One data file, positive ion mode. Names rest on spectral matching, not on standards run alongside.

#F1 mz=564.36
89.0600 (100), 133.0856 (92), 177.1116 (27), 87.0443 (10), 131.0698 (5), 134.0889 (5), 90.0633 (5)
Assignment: dodecaethylene glycol, C24H50O13, [M+NH4]+, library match (level 2). SMILES OCCOCCOCCOCCOCCOCCOCCOCCOCCOCCOCCOCCO. It comes off at 9.6 min.
Fragment ions: 87.0443 = C4H7O2+ | 89.0600 = C4H9O2+ from *CCOCCO | 131.0698 = C6H11O3+ | 133.0856 = C6H13O3+ from *CCOCCOCCO | 177.1116 = C8H17O4+ from *CCOCCOCCOCCO

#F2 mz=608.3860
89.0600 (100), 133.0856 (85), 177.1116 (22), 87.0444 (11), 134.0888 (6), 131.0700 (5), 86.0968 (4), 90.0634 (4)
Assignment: C26H54O14, [M+NH4]+: HO-PEG13-OH or an isomer (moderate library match). OCCOCCOCCOCCOCCOCCOCCOCCOCCOCCOCCOCCOCCO. It comes off at 9.7 min.
Fragment ions: 87.0444 = C4H7O2+ | 89.0600 = C4H9O2+ | 133.0856 = C6H13O3+

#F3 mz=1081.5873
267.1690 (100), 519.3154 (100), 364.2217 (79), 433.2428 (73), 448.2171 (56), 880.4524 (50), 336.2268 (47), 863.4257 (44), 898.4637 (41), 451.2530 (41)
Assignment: C53H80N10O14, seen as [M+H]+. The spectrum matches nostopeptolide A1, CCCC(O)=NC(C(O)=NC1COC(=O)C2CCCN2C(=O)C(Cc2ccc(O)cc2)N=C(O)C(CC(=N)O)N=C(O)CN=C(O)C(CC(C)C)N=C(O)CC(=O)C(CC(C)C)N=C(O)C2CC(C)CN2C1=O)C(C)CC (MSI level 2). Stereochemistry is not determined. It comes off at 13.0 min.
Fragment ions: 267.1690 = C10H19N8O+ | 336.2268 = C14H26N9O+

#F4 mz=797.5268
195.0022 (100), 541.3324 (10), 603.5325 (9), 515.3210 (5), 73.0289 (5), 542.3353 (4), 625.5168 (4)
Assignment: [M+Na]+ of PG 36:2, C42H79O10P; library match, given at the level the spectrum supports. It comes off at 18.7 min.
Fragment ions: 73.0289 = C3H5O2+ | 603.5325 = C37H72NaO4+ (loss of C5H7O6P)

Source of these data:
Source: Nostoc punctiforme
Instrument: Q Exactive
Preparation in this study: Colonies and surrounding agar extracted; analysed by UPLC-MS on a Q Exactive.
Study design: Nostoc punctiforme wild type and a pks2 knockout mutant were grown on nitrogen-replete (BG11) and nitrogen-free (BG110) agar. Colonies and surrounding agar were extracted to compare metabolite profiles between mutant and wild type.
This injection: genotype: pks2 knockout; strain: ATCC 29133 (PCC 73102); extract: colony and surrounding agar
Project: Nostoc punctiforme ATCC 29133
